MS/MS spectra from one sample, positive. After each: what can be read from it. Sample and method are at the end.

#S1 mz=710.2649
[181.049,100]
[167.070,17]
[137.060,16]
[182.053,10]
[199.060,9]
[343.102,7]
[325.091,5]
Likely formula C33H40O16 ([M+NH4]+, ion C33H44NO16+). Likely class: Tannins. Elutes at 2.5 min.
Assigned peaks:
m/z 137.060 C8H9O2+
m/z 167.070 C9H11O3+
m/z 181.049 C9H9O4+
m/z 199.060 C9H11O5+
m/z 325.091 C15H17O8+
m/z 343.102 C15H19O9+

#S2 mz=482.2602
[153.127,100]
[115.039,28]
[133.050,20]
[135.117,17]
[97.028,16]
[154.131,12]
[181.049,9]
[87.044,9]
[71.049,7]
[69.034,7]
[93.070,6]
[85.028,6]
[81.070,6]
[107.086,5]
Likely formula C21H36O11 ([M+NH4]+, ion C21H40NO11+). Elutes at 2.5 min.
Candidates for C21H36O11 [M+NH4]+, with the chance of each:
0.13 C=CC1(C)CCC(C(C)(C)OC2OC(COC3OCC(O)(CO)C3O)C(O)C(O)C2O)O1
0.04 CC1(C)C2CCC(O)(COC3OC(COC4OCC(O)(CO)C4O)C(O)C(O)C3O)C1C2
0.04 CC1(C)OC2(C)CCC1CC2OC1OC(COC2OCC(O)(CO)C2O)C(O)C(O)C1O
0.04 Linalool oxide D 3-[apiosyl-(1->6)-glucoside], C=CC1(C)CCC(OC2OC(COC3OCC(O)(CO)C3O)C(O)C(O)C2O)C(C)(C)O1
0.75 not listed
Assigned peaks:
m/z 69.034 C4H5O+
m/z 71.049 C4H7O+
m/z 81.070 C6H9+
m/z 85.028 C4H5O2+
m/z 87.044 C4H7O2+
m/z 93.070 C7H9+
m/z 97.028 C5H5O2+
m/z 107.086 C8H11+
m/z 115.039 C5H7O3+
m/z 133.050 C5H9O4+
m/z 135.117 C10H15+
m/z 153.127 C10H17O+
m/z 181.049 C9H9O4+

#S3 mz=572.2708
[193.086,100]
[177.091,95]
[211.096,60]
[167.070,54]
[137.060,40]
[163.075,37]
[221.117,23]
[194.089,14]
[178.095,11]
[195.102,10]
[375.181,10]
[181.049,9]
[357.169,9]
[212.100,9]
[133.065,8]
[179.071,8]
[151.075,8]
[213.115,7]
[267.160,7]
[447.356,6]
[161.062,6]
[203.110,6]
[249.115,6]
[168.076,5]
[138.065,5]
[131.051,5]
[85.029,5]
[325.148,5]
Likely formula C27H38O12 ([M+NH4]+, ion C27H42NO12+). Elutes at 2.5 min.
Assigned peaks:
m/z 85.029 C4H5O2+
m/z 133.065 C9H9O+
m/z 137.060 C8H9O2+
m/z 151.075 C9H11O2+
m/z 163.075 C10H11O2+
m/z 167.070 C9H11O3+
m/z 177.091 C11H13O2+
m/z 179.071 C10H11O3+
m/z 181.049 C9H9O4+
m/z 193.086 C11H13O3+
m/z 195.102 C11H15O3+
m/z 211.096 C11H15O4+
m/z 221.117 C13H17O3+
m/z 267.160 C15H23O4+
m/z 325.148 C13H25O9+
m/z 375.181 C21H27O6+

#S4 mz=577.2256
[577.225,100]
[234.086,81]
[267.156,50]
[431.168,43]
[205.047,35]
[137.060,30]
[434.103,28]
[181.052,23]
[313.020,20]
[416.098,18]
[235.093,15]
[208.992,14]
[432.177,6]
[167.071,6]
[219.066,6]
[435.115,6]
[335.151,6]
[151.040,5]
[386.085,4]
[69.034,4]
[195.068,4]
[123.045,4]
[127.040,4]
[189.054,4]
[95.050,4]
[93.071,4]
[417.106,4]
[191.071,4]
Likely formula C27H38O12 ([M+Na]+, ion C27H38NaO12+). Likely class: Lignan glycosides. Elutes at 2.5 min.
Candidates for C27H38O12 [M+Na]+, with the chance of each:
0.10 COc1cc(C(O)C(CO)Oc2c(OC)cc(CCCO)cc2OC)ccc1OC1OC(C)C(O)C(O)C1O
0.03 COc1cc(C(O)C(CO)Oc2c(CO)cc(CCCO)cc2OC)ccc1OC1OC(C)C(O)C(O)C1O
0.87 not listed
Assigned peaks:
m/z 69.034 C4H5O+
m/z 93.071 C7H9+
m/z 95.050 C6H7O+
m/z 123.045 C7H7O2+
m/z 127.040 C6H7O3+
m/z 137.060 C8H9O2+
m/z 151.040 C8H7O3+
m/z 167.071 C9H11O3+
m/z 191.071 C11H11O3+
m/z 205.047 C9H10NaO4+
m/z 219.066 C12H11O4+
m/z 235.093 C11H16NaO4+
m/z 313.020 C12H9O10+
m/z 335.151 C18H23O6+
m/z 417.106 C17H21O12+
m/z 431.168 C21H28NaO8+
m/z 577.225 precursor

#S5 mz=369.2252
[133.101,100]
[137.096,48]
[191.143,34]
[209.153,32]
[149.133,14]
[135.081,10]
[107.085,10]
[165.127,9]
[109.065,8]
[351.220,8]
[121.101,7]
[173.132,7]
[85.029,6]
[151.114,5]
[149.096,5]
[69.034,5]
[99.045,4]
Ion formula probably C20H33O6+. This ion alone may not settle the call. Elutes at 2.5 min.
Assigned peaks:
m/z 69.034 C4H5O+
m/z 85.029 C4H5O2+
m/z 99.045 C5H7O2+
m/z 107.085 C8H11+
m/z 109.065 C7H9O+
m/z 121.101 C9H13+
m/z 133.101 C10H13+
m/z 135.081 C9H11O+
m/z 137.096 C9H13O+
m/z 149.096 C10H13O+
m/z 149.133 C11H17+
m/z 165.127 C11H17O+
m/z 173.132 C13H17+
m/z 191.143 C13H19O+
m/z 209.153 C13H21O2+
m/z 351.220 C20H31O5+ (loss of H2O)

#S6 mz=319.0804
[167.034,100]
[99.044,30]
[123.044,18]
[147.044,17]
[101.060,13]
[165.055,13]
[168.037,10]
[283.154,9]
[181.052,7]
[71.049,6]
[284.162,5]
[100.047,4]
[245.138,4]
Likely formula C16H14O7 ([M+H]+, ion C16H15O7+). Elutes at 2.6 min.
Candidates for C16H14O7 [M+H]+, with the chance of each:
0.09 O=Cc1c(O)cc(O)c2c1OC(c1ccc(O)c(O)c1)C(O)C2
0.08 O=Cc1c(O)cc2c(c1O)CC(O)C(c1ccc(O)c(O)c1)O2
0.83 not listed
Assigned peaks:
m/z 71.049 C4H7O+
m/z 99.044 C5H7O2+
m/z 101.060 C5H9O2+
m/z 123.044 C7H7O2+
m/z 147.044 C9H7O2+
m/z 165.055 C9H9O3+
m/z 167.034 C8H7O4+

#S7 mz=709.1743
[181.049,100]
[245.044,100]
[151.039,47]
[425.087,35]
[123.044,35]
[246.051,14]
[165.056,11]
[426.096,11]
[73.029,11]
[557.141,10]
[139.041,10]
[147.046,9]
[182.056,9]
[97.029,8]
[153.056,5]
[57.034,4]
Likely formula C35H32O16 ([M+H]+, ion C35H33O16+). Likely class: Flavonoids. Elutes at 2.6 min.
Assigned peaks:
m/z 57.034 C3H5O+
m/z 73.029 C3H5O2+
m/z 97.029 C5H5O2+
m/z 123.044 C7H7O2+
m/z 139.041 C7H7O3+
m/z 151.039 C8H7O3+
m/z 153.056 C8H9O3+
m/z 165.056 C9H9O3+
m/z 181.049 C9H9O4+
m/z 245.044 C13H9O5+
m/z 425.087 C22H17O9+
m/z 557.141 C31H25O10+

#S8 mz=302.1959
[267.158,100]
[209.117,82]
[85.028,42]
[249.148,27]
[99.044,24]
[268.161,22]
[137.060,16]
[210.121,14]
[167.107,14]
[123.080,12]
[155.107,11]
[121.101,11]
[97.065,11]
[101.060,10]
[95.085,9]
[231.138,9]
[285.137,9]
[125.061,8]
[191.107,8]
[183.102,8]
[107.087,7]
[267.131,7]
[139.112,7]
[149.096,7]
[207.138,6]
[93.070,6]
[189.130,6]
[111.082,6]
Likely formula C15H24O5 ([M+NH4]+, ion C15H28NO5+). Elutes at 2.6 min.
Assigned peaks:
m/z 85.028 C4H5O2+
m/z 93.070 C7H9+
m/z 95.085 C7H11+
m/z 97.065 C6H9O+
m/z 99.044 C5H7O2+
m/z 101.060 C5H9O2+
m/z 107.087 C8H11+
m/z 111.082 C7H11O+
m/z 121.101 C9H13+
m/z 125.061 C7H9O2+
m/z 137.060 C8H9O2+
m/z 139.112 C9H15O+
m/z 149.096 C10H13O+
m/z 155.107 C9H15O2+
m/z 167.107 C10H15O2+
m/z 183.102 C10H15O3+
m/z 191.107 C12H15O2+
m/z 207.138 C13H19O2+ (loss of C2H9NO3)
m/z 209.117 C12H17O3+ (loss of C3H11NO2)
m/z 231.138 C15H19O2+ (loss of H9NO3)
m/z 249.148 C15H21O3+ (loss of 2 H2O + NH3)
m/z 267.158 C15H23O4+ (loss of H2O + NH3)

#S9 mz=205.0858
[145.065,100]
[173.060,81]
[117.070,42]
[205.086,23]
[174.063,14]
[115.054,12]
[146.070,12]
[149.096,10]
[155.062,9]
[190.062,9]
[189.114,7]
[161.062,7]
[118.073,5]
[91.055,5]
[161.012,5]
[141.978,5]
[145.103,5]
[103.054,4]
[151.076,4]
Ion formula C12H13O3+; adduct and structure open. Elutes at 2.6 min.
Assigned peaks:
m/z 91.055 C7H7+
m/z 103.054 C8H7+
m/z 115.054 C9H7+ (loss of C3H6O3)
m/z 117.070 C9H9+ (loss of C3H4O3)
m/z 145.065 C10H9O+ (loss of C2H4O2)
m/z 149.096 C10H13O+ (loss of C2O2)
m/z 151.076 C9H11O2+ (loss of C3H2O)
m/z 173.060 C11H9O2+ (loss of CH4O)
m/z 205.086 precursor

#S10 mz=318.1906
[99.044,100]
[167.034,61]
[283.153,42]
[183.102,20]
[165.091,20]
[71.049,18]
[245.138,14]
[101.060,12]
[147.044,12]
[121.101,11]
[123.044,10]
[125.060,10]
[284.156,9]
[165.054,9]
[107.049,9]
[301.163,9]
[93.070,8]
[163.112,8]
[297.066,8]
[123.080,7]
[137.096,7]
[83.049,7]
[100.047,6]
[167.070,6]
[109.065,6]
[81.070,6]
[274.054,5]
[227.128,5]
Likely formula C15H24O6 ([M+NH4]+, ion C15H28NO6+). Elutes at 2.6 min.
Assigned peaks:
m/z 71.049 C4H7O+
m/z 81.070 C6H9+
m/z 83.049 C5H7O+
m/z 93.070 C7H9+
m/z 99.044 C5H7O2+
m/z 101.060 C5H9O2+
m/z 107.049 C7H7O+
m/z 109.065 C7H9O+
m/z 121.101 C9H13+
m/z 123.044 C7H7O2+
m/z 125.060 C7H9O2+
m/z 137.096 C9H13O+
m/z 147.044 C9H7O2+
m/z 163.112 C11H15O+
m/z 165.054 C9H9O3+
m/z 165.091 C10H13O2+
m/z 167.034 C8H7O4+
m/z 167.070 C9H11O3+
m/z 183.102 C10H15O3+
m/z 227.128 C12H19O4+ (loss of C3H9NO2)
m/z 245.138 C12H21O5+ (loss of C3H7NO)
m/z 283.153 C15H23O5+ (loss of H2O + NH3)
m/z 301.163 C15H25O6+ (loss of NH3)

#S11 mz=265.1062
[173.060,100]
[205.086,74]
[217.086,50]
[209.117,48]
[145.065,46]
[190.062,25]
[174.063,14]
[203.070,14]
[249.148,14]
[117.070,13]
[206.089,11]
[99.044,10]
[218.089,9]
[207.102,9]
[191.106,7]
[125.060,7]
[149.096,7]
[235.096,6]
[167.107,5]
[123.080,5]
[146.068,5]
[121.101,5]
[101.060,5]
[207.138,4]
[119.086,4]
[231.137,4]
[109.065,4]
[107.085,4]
Ion formula C14H17O5+; adduct and structure open. Elutes at 2.6 min.
Candidates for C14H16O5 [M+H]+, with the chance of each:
0.13 COC(=O)C=CC=Cc1cc(OC)c(O)c(OC)c1
0.87 not listed
Assigned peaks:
m/z 99.044 C5H7O2+
m/z 101.060 C5H9O2+
m/z 107.085 C8H11+
m/z 109.065 C7H9O+
m/z 117.070 C9H9+
m/z 119.086 C9H11+
m/z 121.101 C9H13+
m/z 125.060 C7H9O2+
m/z 145.065 C10H9O+
m/z 149.096 C10H13O+
m/z 167.107 C10H15O2+ (loss of C4H2O3)
m/z 173.060 C11H9O2+ (loss of C3H8O3)
m/z 191.106 C12H15O2+ (loss of C2H2O3)
m/z 203.070 C12H11O3+ (loss of C2H6O2)
m/z 205.086 C12H13O3+ (loss of C2H4O2)
m/z 207.102 C12H15O3+ (loss of C2H2O2)
m/z 209.117 C12H17O3+ (loss of C2O2)
m/z 217.086 C13H13O3+ (loss of CH4O2)
m/z 235.096 C13H15O4+ (loss of CH2O)

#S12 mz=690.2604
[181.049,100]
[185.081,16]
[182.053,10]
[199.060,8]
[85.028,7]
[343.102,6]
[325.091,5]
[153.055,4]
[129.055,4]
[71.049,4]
Likely formula C30H40O17 ([M+NH4]+, ion C30H44NO17+). Elutes at 2.6 min.
Candidates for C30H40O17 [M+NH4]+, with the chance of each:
0.07 COc1cc(OC)c(OC2OC(COC(=O)c3cc(OC)c(OC4OC(C)C(O)C(O)C4O)c(OC)c3)C(O)C(O)C2O)c(OC)c1 (in silico)
0.06 COc1cc(OC2OC(COC(=O)c3cc(OC)c(OC4OC(C)C(O)C(O)C4O)c(OC)c3)C(O)C(O)C2O)cc(OC)c1OC (in silico)
0.87 not listed
Assigned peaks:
m/z 71.049 C4H7O+
m/z 85.028 C4H5O2+
m/z 129.055 C6H9O3+
m/z 153.055 C8H9O3+
m/z 181.049 C9H9O4+
m/z 185.081 C9H13O4+
m/z 199.060 C9H11O5+
m/z 325.091 C15H17O8+
m/z 343.102 C15H19O9+

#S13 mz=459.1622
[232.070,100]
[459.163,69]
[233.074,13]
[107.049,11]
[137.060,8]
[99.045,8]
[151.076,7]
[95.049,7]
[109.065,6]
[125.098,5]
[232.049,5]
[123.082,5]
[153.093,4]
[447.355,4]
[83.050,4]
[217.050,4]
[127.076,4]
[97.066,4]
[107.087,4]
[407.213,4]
Likely formula C22H28O9 ([M+Na]+, ion C22H28NaO9+). Elutes at 2.7 min.
Candidates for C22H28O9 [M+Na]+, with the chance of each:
0.44 COc1cc(C(O)C(CO)Oc2c(OC)cc(C=CCO)cc2OC)cc(OC)c1O
0.56 not listed
Assigned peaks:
m/z 83.050 C5H7O+
m/z 95.049 C6H7O+
m/z 97.066 C6H9O+
m/z 99.045 C5H7O2+
m/z 107.049 C7H7O+
m/z 107.087 C8H11+
m/z 109.065 C7H9O+
m/z 127.076 C7H11O2+
m/z 137.060 C8H9O2+
m/z 151.076 C9H11O2+
m/z 217.050 C12H9O4+
m/z 459.163 precursor

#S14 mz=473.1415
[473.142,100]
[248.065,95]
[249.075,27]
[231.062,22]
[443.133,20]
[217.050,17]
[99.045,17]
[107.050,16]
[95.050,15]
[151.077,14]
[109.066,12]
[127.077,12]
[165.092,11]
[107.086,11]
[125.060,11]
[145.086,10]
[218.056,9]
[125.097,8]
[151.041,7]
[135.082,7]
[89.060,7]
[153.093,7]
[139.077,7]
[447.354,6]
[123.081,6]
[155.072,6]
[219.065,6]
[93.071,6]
Ion formula C22H26NaO10+; adduct and structure open. Elutes at 2.7 min.
Assigned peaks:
m/z 89.060 C4H9O2+
m/z 93.071 C7H9+
m/z 95.050 C6H7O+
m/z 99.045 C5H7O2+
m/z 107.050 C7H7O+
m/z 107.086 C8H11+
m/z 109.066 C7H9O+
m/z 125.060 C7H9O2+
m/z 127.077 C7H11O2+
m/z 135.082 C9H11O+
m/z 139.077 C8H11O2+
m/z 145.086 C7H13O3+
m/z 151.041 C8H7O3+
m/z 153.093 C9H13O2+
m/z 165.092 C10H13O2+
m/z 217.050 C12H9O4+
m/z 219.065 C12H11O4+
m/z 231.062 C11H12NaO4+
m/z 443.133 C21H24NaO9+ (loss of CH2O)
m/z 473.142 precursor

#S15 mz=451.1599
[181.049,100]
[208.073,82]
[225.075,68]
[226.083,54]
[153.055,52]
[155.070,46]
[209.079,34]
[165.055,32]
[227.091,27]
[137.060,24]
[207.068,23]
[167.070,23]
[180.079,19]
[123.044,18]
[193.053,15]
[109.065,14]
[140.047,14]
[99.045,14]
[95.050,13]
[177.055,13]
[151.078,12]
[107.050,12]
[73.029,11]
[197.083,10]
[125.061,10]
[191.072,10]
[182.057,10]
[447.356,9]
Ion formula C22H27O10+; adduct and structure open. Likely class: Organooxygen compounds. Elutes at 2.7 min.
Assigned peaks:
m/z 73.029 C3H5O2+
m/z 95.050 C6H7O+
m/z 99.045 C5H7O2+
m/z 107.050 C7H7O+
m/z 109.065 C7H9O+
m/z 123.044 C7H7O2+
m/z 125.061 C7H9O2+
m/z 137.060 C8H9O2+
m/z 153.055 C8H9O3+
m/z 155.070 C8H11O3+
m/z 165.055 C9H9O3+
m/z 167.070 C9H11O3+
m/z 177.055 C10H9O3+
m/z 181.049 C9H9O4+
m/z 209.079 C11H13O4+
m/z 225.075 C11H13O5+
m/z 227.091 C11H15O5+

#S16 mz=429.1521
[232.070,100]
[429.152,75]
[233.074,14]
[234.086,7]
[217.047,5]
Likely formula C21H26O8 ([M+Na]+, ion C21H26NaO8+). Elutes at 2.7 min.
Candidates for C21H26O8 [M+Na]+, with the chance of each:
0.16 COc1cc(C(O)C(CO)Oc2c(OC)cc(C=CCO)cc2OC)ccc1O
0.84 not listed
Assigned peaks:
m/z 217.047 C10H10NaO4+
m/z 429.152 precursor

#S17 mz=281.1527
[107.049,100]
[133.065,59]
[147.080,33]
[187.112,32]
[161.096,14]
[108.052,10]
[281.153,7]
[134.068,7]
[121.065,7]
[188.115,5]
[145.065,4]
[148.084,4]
Ion formula C19H21O2+; adduct and structure open. Elutes at 2.7 min.
Assigned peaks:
m/z 107.049 C7H7O+
m/z 121.065 C8H9O+
m/z 133.065 C9H9O+
m/z 145.065 C10H9O+
m/z 147.080 C10H11O+
m/z 161.096 C11H13O+
m/z 187.112 C13H15O+ (loss of C6H6O)
m/z 281.153 precursor

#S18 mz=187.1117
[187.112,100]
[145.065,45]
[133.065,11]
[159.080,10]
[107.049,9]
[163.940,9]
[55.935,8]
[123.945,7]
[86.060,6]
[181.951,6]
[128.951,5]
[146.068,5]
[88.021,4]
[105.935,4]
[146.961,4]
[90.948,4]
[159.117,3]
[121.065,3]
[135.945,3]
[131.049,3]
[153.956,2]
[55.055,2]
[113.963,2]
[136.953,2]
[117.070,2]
Ion formula C13H15O+; adduct and structure open. Elutes at 2.7 min.
Assigned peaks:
m/z 55.055 C4H7+
m/z 107.049 C7H7O+ (loss of C6H8)
m/z 117.070 C9H9+ (loss of C4H6O)
m/z 121.065 C8H9O+ (loss of C5H6)
m/z 131.049 C9H7O+ (loss of C4H8)
m/z 133.065 C9H9O+ (loss of C4H6)
m/z 145.065 C10H9O+ (loss of C3H6)
m/z 159.080 C11H11O+ (loss of C2H4)
m/z 159.117 C12H15+ (loss of CO)
m/z 187.112 precursor

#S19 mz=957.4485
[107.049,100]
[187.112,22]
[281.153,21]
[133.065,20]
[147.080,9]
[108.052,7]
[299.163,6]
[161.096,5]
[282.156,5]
Ion formula C50H69O18+; adduct and structure open. Elutes at 2.7 min.
Candidates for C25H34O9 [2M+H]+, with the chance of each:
0.30 OCC1OC(OC(CCc2ccc(O)cc2)CC(O)CCc2ccc(O)cc2)C(O)C(O)C1O
0.70 not listed
Assigned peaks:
m/z 107.049 C7H7O+
m/z 133.065 C9H9O+
m/z 147.080 C10H11O+
m/z 161.096 C11H13O+
m/z 187.112 C13H15O+
m/z 281.153 C19H21O2+
m/z 299.163 C19H23O3+

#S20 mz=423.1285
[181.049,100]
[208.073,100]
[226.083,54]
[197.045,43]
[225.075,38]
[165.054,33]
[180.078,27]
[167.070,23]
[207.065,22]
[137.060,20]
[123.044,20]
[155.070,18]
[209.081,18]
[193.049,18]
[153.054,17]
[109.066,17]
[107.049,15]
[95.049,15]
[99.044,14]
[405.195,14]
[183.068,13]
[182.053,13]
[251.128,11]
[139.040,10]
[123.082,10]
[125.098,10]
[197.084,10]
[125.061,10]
Likely formula C20H22O10 ([M+H]+, ion C20H23O10+). Elutes at 2.7 min.
Candidates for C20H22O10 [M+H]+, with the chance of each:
0.47 COc1cc(C(=O)C(CO)Oc2c(OC)cc(C(=O)O)cc2OC)cc(OC)c1O
0.53 not listed
Assigned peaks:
m/z 95.049 C6H7O+
m/z 99.044 C5H7O2+
m/z 107.049 C7H7O+
m/z 109.066 C7H9O+
m/z 123.044 C7H7O2+
m/z 125.061 C7H9O2+
m/z 137.060 C8H9O2+
m/z 139.040 C7H7O3+
m/z 153.054 C8H9O3+
m/z 155.070 C8H11O3+
m/z 165.054 C9H9O3+
m/z 167.070 C9H11O3+
m/z 181.049 C9H9O4+
m/z 193.049 C10H9O4+
m/z 197.045 C9H9O5+
m/z 207.065 C11H11O4+
m/z 209.081 C11H13O4+
m/z 225.075 C11H13O5+
m/z 251.128 C14H19O4+

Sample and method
Organism or sample type: Homo sapiens
MS platform: Q Exactive
Preparation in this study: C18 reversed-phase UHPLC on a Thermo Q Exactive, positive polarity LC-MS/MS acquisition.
Method: C18 RP-UHPLC, positive mode, Q Exactive
Material: feces
Data set: ONR HumanStudy
MassIVE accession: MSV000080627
